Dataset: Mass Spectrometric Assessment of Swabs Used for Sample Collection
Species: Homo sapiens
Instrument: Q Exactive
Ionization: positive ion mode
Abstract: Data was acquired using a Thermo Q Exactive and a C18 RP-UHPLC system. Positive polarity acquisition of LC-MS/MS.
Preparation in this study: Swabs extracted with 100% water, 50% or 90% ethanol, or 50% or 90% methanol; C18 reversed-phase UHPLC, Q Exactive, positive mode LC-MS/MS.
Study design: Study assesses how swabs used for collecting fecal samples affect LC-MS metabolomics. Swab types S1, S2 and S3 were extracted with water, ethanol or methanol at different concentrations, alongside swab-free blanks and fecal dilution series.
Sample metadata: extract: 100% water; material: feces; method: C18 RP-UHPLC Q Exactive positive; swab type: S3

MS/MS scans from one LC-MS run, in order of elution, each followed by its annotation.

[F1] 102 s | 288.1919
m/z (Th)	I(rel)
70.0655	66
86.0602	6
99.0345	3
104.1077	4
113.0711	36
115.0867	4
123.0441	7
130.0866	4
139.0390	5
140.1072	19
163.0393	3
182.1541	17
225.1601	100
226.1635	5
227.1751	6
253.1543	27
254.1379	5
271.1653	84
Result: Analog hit: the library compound | CC(CO)NC(CCCNC(N)=O)C(=O)O | [M+H]+ | delta +54.0470 | +C4H6. Formula C13H25N3O4, [M+H]+. The scaffold is a hypothesis.
Peaks:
70.0655 C4H8N+
86.0602 C4H8NO+
113.0711 C5H9N2O+ (loss of C8H17NO3)
115.0867 C5H11N2O+ (loss of C8H15NO3)
140.1072 C8H14NO+ (loss of C5H12N2O3)
182.1541 C11H20NO+ (loss of C2H6N2O3)
225.1601 C12H21N2O2+ (loss of CH5NO2)
227.1751 C12H23N2O2+ (loss of CH3NO2)
253.1543 C13H21N2O3+ (loss of H2O + NH3)
271.1653 C13H23N2O4+ (loss of NH3)

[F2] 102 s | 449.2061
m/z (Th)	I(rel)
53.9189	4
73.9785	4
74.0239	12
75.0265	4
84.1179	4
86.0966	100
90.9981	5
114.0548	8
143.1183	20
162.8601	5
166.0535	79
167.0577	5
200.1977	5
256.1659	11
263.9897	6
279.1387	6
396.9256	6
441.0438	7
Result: Likely formula C18H32N4O7S ([M+H]+, ion C18H33N4O7S+). Likely class: Polypeptides.
Chance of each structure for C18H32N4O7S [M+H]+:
CC(=O)NC(C)C(=O)NCC(=O)NC(CC(C)C)C(=O)NC(CCS(C)=O)C(=O)O (in silico): 6%
CCC(C)C(NC(=O)CNC(=O)C(C)NC(C)=O)C(=O)NC(CCS(C)=O)C(=O)O (in silico): 4%
none of these: 90%
Peaks:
74.0239 C2H4NO2+
86.0966 C5H12N+
114.0548 C5H8NO2+
143.1183 C7H15N2O+
166.0535 C5H12NO3S+
256.1659 C12H22N3O3+ (loss of C6H11NO4S)
279.1387 C11H23N2O4S+ (loss of C7H10N2O3)

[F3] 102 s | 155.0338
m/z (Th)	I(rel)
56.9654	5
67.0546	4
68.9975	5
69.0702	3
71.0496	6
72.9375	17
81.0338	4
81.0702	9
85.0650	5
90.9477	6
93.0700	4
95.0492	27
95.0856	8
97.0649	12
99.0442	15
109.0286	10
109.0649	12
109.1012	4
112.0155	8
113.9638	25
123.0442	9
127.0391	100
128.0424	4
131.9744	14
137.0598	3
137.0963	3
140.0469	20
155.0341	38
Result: Likely formula C7H6O4 ([M+H]+, ion C7H7O4+).
Peaks:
67.0546 C5H7+ (loss of C2O4)
68.9975 C3HO2+ (loss of C4H6O2)
71.0496 C4H7O+ (loss of C3O3)
81.0338 C5H5O+ (loss of C2H2O3)
99.0442 C5H7O2+ (loss of C2O2)
109.0286 C6H5O2+ (loss of CH2O2)
127.0391 C6H7O3+ (loss of CO)
155.0341 C7H7O4+ precursor

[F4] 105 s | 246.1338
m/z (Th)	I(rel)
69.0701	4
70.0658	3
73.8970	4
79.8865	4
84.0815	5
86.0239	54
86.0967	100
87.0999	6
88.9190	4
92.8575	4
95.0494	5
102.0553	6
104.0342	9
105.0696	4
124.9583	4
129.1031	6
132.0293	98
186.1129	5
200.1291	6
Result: Likely formula C11H19NO5 ([M+H]+, ion C11H20NO5+). Likely class: Carboxylic acids and derivatives.
Chance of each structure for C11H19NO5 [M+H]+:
CCCCCC(=O)CC(NCC(=O)O)C(=O)O (in silico): 20%
none of these: 80%
Peaks:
84.0815 C5H10N+ (loss of C6H10O5)
86.0239 C3H4NO2+ (loss of C8H16O3)
86.0967 C5H12N+ (loss of C6H8O5)
95.0494 C6H7O+ (loss of C5H13NO4)
102.0553 C4H8NO2+ (loss of C7H12O3)
104.0342 C3H6NO3+ (loss of C8H14O2)
132.0293 C4H6NO4+ (loss of C7H14O)
186.1129 C9H16NO3+ (loss of C2H4O2)
200.1291 C10H18NO3+ (loss of CH2O2)

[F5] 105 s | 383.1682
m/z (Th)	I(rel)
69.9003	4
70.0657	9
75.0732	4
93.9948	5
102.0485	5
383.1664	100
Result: Unassigned.

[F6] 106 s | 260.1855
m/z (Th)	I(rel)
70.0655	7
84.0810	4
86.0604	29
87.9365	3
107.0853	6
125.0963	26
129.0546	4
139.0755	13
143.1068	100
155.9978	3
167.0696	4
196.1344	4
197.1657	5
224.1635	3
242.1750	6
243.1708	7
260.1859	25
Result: Ion formula C13H26NO4+; adduct and structure open.
Peaks:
70.0655 C4H8N+ (loss of C9H18O4)
86.0604 C4H8NO+ (loss of C9H18O3)
107.0853 C8H11+ (loss of C5H15NO4)
125.0963 C8H13O+ (loss of C5H13NO3)
129.0546 C6H9O3+ (loss of C7H17NO)
139.0755 C8H11O2+ (loss of C5H15NO2)
143.1068 C8H15O2+ (loss of C5H11NO2)
196.1344 C11H18NO2+ (loss of C2H8O2)
242.1750 C13H24NO3+ (loss of H2O)
260.1859 C13H26NO4+ precursor

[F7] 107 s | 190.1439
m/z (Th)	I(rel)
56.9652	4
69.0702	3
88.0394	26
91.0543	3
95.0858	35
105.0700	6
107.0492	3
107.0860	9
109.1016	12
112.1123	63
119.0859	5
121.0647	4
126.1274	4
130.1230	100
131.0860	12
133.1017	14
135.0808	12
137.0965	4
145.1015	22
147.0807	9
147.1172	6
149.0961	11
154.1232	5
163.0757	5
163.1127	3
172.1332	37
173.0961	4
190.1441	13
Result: Likely formula C9H19NO3 ([M+H]+, ion C9H20NO3+).
Chance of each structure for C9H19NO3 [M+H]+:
CCCCCC(O)C(N)CC(=O)O (in silico): 13%
none of these: 87%
Peaks:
88.0394 C3H6NO2+ (loss of C6H14O)
95.0858 C7H11+ (loss of C2H9NO3)
105.0700 C8H9+ (loss of CH11NO3)
107.0860 C8H11+ (loss of CH9NO3)
109.1016 C8H13+ (loss of CH7NO3)
112.1123 C7H14N+ (loss of C2H6O3)
119.0859 C9H11+ (loss of H9NO3)
126.1274 C8H16N+ (loss of CH2O2 + H2O)
130.1230 C7H16NO+ (loss of C2H4O2)
137.0965 C9H13O+ (loss of 2 H2O + NH3)
154.1232 C9H16NO+ (loss of 2 H2O)
172.1332 C9H18NO2+ (loss of H2O)
190.1441 C9H20NO3+ precursor

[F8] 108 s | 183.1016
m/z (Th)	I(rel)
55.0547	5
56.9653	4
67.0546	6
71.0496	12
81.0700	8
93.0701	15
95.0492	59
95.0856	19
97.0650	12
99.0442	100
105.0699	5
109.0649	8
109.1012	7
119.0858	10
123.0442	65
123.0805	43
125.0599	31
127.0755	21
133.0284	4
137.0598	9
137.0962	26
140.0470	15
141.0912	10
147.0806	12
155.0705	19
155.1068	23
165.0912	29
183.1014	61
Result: Ion formula C10H15O3+; adduct and structure open.
Peaks:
55.0547 C4H7+ (loss of C6H8O3)
67.0546 C5H7+ (loss of C5H8O3)
71.0496 C4H7O+ (loss of C6H8O2)
81.0700 C6H9+ (loss of C4H6O3)
93.0701 C7H9+ (loss of C3H6O3)
95.0492 C6H7O+ (loss of C4H8O2)
95.0856 C7H11+ (loss of C3H4O3)
97.0650 C6H9O+ (loss of C4H6O2)
99.0442 C5H7O2+ (loss of C5H8O)
105.0699 C8H9+ (loss of C2H6O3)
109.0649 C7H9O+ (loss of C3H6O2)
109.1012 C8H13+ (loss of C2H2O3)
119.0858 C9H11+ (loss of CH2O2 + H2O)
123.0442 C7H7O2+ (loss of C3H8O)
123.0805 C8H11O+ (loss of C2H4O2)
125.0599 C7H9O2+ (loss of C3H6O)
127.0755 C7H11O2+ (loss of C3H4O)
137.0598 C8H9O2+ (loss of C2H6O)
137.0962 C9H13O+ (loss of CH2O2)
140.0470 C7H8O3+•
141.0912 C8H13O2+ (loss of C2H2O)
147.0806 C10H11O+ (loss of 2 H2O)
155.0705 C8H11O3+ (loss of C2H4)
155.1068 C9H15O2+ (loss of CO)
165.0912 C10H13O2+ (loss of H2O)
183.1014 C10H15O3+ precursor

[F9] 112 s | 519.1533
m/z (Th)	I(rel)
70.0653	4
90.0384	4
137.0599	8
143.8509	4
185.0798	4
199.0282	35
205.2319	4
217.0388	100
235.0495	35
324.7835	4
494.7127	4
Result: Unknown.

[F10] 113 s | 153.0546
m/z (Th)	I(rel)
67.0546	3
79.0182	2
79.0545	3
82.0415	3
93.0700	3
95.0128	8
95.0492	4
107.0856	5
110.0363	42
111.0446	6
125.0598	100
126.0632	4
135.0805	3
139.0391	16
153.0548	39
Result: Ion formula C8H9O3+; adduct and structure open.
Peaks:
95.0128 C5H3O2+ (loss of C3H6O)
95.0492 C6H7O+ (loss of C2H2O2)
110.0363 C6H6O2+•
111.0446 C6H7O2+ (loss of C2H2O)
125.0598 C7H9O2+ (loss of CO)
139.0391 C7H7O3+ (loss of CH2)
153.0548 C8H9O3+ precursor

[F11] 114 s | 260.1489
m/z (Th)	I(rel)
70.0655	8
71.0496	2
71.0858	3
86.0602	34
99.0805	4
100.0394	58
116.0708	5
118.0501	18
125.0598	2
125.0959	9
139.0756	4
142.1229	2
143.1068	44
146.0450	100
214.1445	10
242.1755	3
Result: Likely formula C12H21NO5 ([M+H]+, ion C12H22NO5+). Likely class: Carboxylic acids and derivatives.
Peaks:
70.0655 C4H8N+ (loss of C8H14O5)
86.0602 C4H8NO+ (loss of C8H14O4)
99.0805 C6H11O+ (loss of C6H11NO4)
100.0394 C4H6NO2+ (loss of C8H16O3)
116.0708 C5H10NO2+ (loss of C7H12O3)
118.0501 C4H8NO3+ (loss of C8H14O2)
125.0959 C8H13O+ (loss of C4H9NO4)
139.0756 C8H11O2+ (loss of C4H11NO3)
143.1068 C8H15O2+ (loss of C4H7NO3)
146.0450 C5H8NO4+ (loss of C7H14O)
214.1445 C11H20NO3+ (loss of CH2O2)

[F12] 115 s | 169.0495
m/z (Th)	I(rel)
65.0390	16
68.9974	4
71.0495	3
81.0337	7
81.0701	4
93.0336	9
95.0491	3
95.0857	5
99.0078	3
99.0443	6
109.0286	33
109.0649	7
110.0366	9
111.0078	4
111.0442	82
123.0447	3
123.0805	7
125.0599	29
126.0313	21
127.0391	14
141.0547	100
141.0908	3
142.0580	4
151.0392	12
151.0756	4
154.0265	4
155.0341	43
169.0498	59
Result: Ion formula C8H9O4+; adduct and structure open.
Peaks:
65.0390 C5H5+ (loss of C3H4O4)
81.0337 C5H5O+ (loss of C3H4O3)
81.0701 C6H9+ (loss of C2O4)
93.0336 C6H5O+ (loss of C2H4O3)
99.0443 C5H7O2+ (loss of C3H2O2)
109.0286 C6H5O2+ (loss of C2H4O2)
111.0078 C5H3O3+ (loss of C3H6O)
111.0442 C6H7O2+ (loss of C2H2O2)
125.0599 C7H9O2+ (loss of CO2)
126.0313 C6H6O3+•
127.0391 C6H7O3+ (loss of C2H2O)
141.0547 C7H9O3+ (loss of CO)
151.0392 C8H7O3+ (loss of H2O)
155.0341 C7H7O4+ (loss of CH2)
169.0498 C8H9O4+ precursor

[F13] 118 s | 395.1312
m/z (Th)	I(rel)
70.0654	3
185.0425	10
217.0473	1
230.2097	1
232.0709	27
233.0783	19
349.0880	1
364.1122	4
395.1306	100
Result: Putatively Syringin (C17H24O9, [M+Na]+): COc1cc(C=CCO)cc(OC)c1OC1OC(CO)C(O)C(O)C1O No standard was run, so an isomer is possible. Class: Organic oxygen compounds / Organooxygen compounds.
Peaks:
185.0425 C6H10NaO5+
217.0473 C10H10NaO4+ (loss of C7H14O5)
232.0709 C11H13NaO4+•
233.0783 C11H14NaO4+ (loss of C6H10O5)
364.1122 C16H21NaO8+•
395.1306 C17H24NaO9+ precursor

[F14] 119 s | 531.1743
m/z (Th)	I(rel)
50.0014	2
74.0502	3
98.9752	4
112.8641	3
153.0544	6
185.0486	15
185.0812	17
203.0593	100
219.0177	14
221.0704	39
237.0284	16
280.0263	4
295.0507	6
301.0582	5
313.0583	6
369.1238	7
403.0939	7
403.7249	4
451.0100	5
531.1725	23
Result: Unknown.

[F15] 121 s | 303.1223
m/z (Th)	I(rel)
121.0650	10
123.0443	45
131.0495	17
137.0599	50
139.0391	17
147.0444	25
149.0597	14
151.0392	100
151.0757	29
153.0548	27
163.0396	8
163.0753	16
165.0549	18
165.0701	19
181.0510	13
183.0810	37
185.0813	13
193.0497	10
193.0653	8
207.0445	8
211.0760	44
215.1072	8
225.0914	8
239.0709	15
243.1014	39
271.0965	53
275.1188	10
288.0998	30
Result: Ion formula C17H19O5+; adduct and structure open.
Peaks:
121.0650 C8H9O+ (loss of C9H10O4)
123.0443 C7H7O2+ (loss of C10H12O3)
131.0495 C9H7O+ (loss of C8H12O4)
137.0599 C8H9O2+ (loss of C9H10O3)
139.0391 C7H7O3+ (loss of C10H12O2)
147.0444 C9H7O2+ (loss of C8H12O3)
149.0597 C9H9O2+ (loss of C8H10O3)
151.0392 C8H7O3+ (loss of C9H12O2)
151.0757 C9H11O2+ (loss of C8H8O3)
153.0548 C8H9O3+ (loss of C9H10O2)
163.0396 C9H7O3+ (loss of C8H12O2)
163.0753 C10H11O2+ (loss of C7H8O3)
165.0549 C9H9O3+ (loss of C8H10O2)
165.0701 C13H9+ (loss of C4H10O5)
183.0810 C13H11O+ (loss of C4H8O4)
185.0813 C9H13O4+ (loss of C8H6O)
193.0497 C10H9O4+ (loss of C7H10O)
193.0653 C14H9O+ (loss of C3H10O4)
211.0760 C14H11O2+ (loss of C3H8O3)
215.1072 C14H15O2+ (loss of C3H4O3)
225.0914 C15H13O2+ (loss of C2H6O3)
239.0709 C15H11O3+ (loss of C2H8O2)
243.1014 C15H15O3+ (loss of C2H4O2)
271.0965 C16H15O4+ (loss of CH4O)
288.0998 C16H16O5+•

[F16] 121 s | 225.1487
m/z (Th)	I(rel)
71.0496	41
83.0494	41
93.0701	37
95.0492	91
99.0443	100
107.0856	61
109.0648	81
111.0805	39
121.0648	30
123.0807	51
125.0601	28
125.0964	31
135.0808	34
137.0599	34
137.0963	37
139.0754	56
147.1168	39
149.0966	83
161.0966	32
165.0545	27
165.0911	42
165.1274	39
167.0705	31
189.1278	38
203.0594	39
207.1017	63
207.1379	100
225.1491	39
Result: Ion formula C13H21O3+; adduct and structure open.
Peaks:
71.0496 C4H7O+ (loss of C9H14O2)
83.0494 C5H7O+ (loss of C8H14O2)
93.0701 C7H9+ (loss of C6H12O3)
95.0492 C6H7O+ (loss of C7H14O2)
99.0443 C5H7O2+ (loss of C8H14O)
107.0856 C8H11+ (loss of C5H10O3)
109.0648 C7H9O+ (loss of C6H12O2)
111.0805 C7H11O+ (loss of C6H10O2)
121.0648 C8H9O+ (loss of C5H12O2)
123.0807 C8H11O+ (loss of C5H10O2)
125.0601 C7H9O2+ (loss of C6H12O)
125.0964 C8H13O+ (loss of C5H8O2)
135.0808 C9H11O+ (loss of C4H10O2)
137.0599 C8H9O2+ (loss of C5H12O)
137.0963 C9H13O+ (loss of C4H8O2)
139.0754 C8H11O2+ (loss of C5H10O)
147.1168 C11H15+ (loss of C2H6O3)
149.0966 C10H13O+ (loss of C3H8O2)
161.0966 C11H13O+ (loss of C2H8O2)
165.0911 C10H13O2+ (loss of C3H8O)
165.1274 C11H17O+ (loss of C2H4O2)
167.0705 C9H11O3+ (loss of C4H10)
189.1278 C13H17O+ (loss of 2 H2O)
207.1379 C13H19O2+ (loss of H2O)
225.1491 C13H21O3+ precursor

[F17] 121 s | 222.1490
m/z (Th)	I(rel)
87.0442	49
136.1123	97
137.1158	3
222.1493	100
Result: Ion formula C13H20NO2+; adduct and structure open.
Peaks:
87.0442 C4H7O2+ (loss of C9H13N)
136.1123 C9H14N+ (loss of C4H6O2)
222.1493 C13H20NO2+ precursor

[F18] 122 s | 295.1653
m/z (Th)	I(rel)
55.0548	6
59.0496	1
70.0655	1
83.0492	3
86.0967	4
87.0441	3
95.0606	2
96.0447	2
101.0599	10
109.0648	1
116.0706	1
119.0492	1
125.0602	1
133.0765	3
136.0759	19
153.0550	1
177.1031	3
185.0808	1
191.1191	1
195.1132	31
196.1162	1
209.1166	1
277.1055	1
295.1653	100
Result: Ion formula C15H23N2O4+; adduct and structure open.
Peaks:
55.0548 C4H7+
83.0492 C5H7O+
86.0967 C5H12N+
87.0441 C4H7O2+
95.0606 C5H7N2+
96.0447 C5H6NO+ (loss of C10H17NO3)
101.0599 C5H9O2+ (loss of C10H14N2O2)
133.0765 C8H9N2+ (loss of C7H14O4)
136.0759 C8H10NO+ (loss of C7H13NO3)
177.1031 C10H13N2O+ (loss of C5H10O3)
195.1132 C10H15N2O2+ (loss of C5H8O2)
295.1653 C15H23N2O4+ precursor

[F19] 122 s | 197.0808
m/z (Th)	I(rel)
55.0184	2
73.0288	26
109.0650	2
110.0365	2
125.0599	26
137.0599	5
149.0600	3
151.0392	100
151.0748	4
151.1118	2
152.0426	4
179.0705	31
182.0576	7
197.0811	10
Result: Ion formula C10H13O4+; adduct and structure open. Likely class: Organooxygen compounds.
Peaks:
73.0288 C3H5O2+ (loss of C7H8O2)
125.0599 C7H9O2+ (loss of C3H4O2)
137.0599 C8H9O2+ (loss of C2H4O2)
151.0392 C8H7O3+ (loss of C2H6O)
151.0748 C9H11O2+ (loss of CH2O2)
179.0705 C10H11O3+ (loss of H2O)
197.0811 C10H13O4+ precursor

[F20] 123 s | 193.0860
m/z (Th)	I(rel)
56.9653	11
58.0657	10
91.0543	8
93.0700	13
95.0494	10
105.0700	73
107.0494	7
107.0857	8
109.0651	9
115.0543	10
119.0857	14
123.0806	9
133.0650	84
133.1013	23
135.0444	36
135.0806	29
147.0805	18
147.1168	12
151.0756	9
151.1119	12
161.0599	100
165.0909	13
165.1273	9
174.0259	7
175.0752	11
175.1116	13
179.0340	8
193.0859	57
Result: Ion formula C11H13O3+; adduct and structure open.
Peaks:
91.0543 C7H7+ (loss of C4H6O3)
93.0700 C7H9+ (loss of C4H4O3)
95.0494 C6H7O+ (loss of C5H6O2)
105.0700 C8H9+ (loss of C3H4O3)
107.0494 C7H7O+ (loss of C4H6O2)
107.0857 C8H11+ (loss of C3H2O3)
109.0651 C7H9O+ (loss of C4H4O2)
115.0543 C9H7+ (loss of C2H6O3)
119.0857 C9H11+ (loss of C2H2O3)
123.0806 C8H11O+ (loss of C3H2O2)
133.0650 C9H9O+ (loss of C2H4O2)
135.0444 C8H7O2+ (loss of C3H6O)
135.0806 C9H11O+ (loss of C2H2O2)
147.0805 C10H11O+ (loss of CH2O2)
151.0756 C9H11O2+ (loss of C2H2O)
161.0599 C10H9O2+ (loss of CH4O)
165.0909 C10H13O2+ (loss of CO)
175.0752 C11H11O2+ (loss of H2O)
193.0859 C11H13O3+ precursor

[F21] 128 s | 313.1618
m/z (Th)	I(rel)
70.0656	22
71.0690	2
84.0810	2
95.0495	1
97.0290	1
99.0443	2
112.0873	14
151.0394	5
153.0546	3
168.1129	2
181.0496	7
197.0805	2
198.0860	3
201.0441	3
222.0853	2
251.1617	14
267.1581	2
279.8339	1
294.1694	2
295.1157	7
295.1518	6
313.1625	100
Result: Best formula C12H20N6O4 as [M+H]+; not identified further.
Peaks:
70.0656 C4H8N+
84.0810 C5H10N+
95.0495 C6H7O+
97.0290 C5H5O2+
99.0443 C5H7O2+
112.0873 C5H10N3+
151.0394 C8H7O3+ (loss of C4H14N6O)
153.0546 C8H9O3+ (loss of C4H12N6O)
168.1129 C8H14N3O+ (loss of C4H7N3O3)
198.0860 C6H10N6O2+•
251.1617 C11H19N6O+ (loss of CH2O3)
295.1518 C12H19N6O3+ (loss of H2O)
313.1625 C12H21N6O4+ precursor

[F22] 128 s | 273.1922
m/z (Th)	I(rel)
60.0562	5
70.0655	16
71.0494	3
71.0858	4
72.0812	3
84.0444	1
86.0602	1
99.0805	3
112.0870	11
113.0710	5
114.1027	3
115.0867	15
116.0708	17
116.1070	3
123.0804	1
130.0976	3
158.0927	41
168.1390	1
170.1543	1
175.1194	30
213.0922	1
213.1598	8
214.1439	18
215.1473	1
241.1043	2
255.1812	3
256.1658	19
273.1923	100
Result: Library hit: Arg-C6:0; C12H24N4O3; [M+H]+; CCCCCC(=O)NC(CCCN=C(N)N)C(=O)O.
Peaks:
70.0655 C4H8N+
71.0494 C4H7O+
71.0858 C5H11+
72.0812 C4H10N+
86.0602 C4H8NO+ (loss of C8H17N3O2)
99.0805 C6H11O+ (loss of C6H14N4O2)
112.0870 C5H10N3+ (loss of C7H15NO3)
113.0710 C5H9N2O+ (loss of C7H16N2O2)
114.1027 C5H12N3+ (loss of C7H13NO3)
115.0867 C5H11N2O+ (loss of C7H14N2O2)
116.0708 C5H10NO2+ (loss of C7H15N3O)
116.1070 C6H14NO+ (loss of C6H11N3O2)
130.0976 C5H12N3O+ (loss of C7H13NO2)
158.0927 C6H12N3O2+ (loss of C6H13NO)
168.1390 C10H18NO+ (loss of C2H7N3O2)
170.1543 C10H20NO+ (loss of C2H5N3O2)
175.1194 C6H15N4O2+ (loss of C6H10O)
213.1598 C11H21N2O2+ (loss of CH4N2O)
214.1439 C11H20NO3+ (loss of CH5N3)
256.1658 C12H22N3O3+ (loss of NH3)
273.1923 C12H25N4O3+ precursor
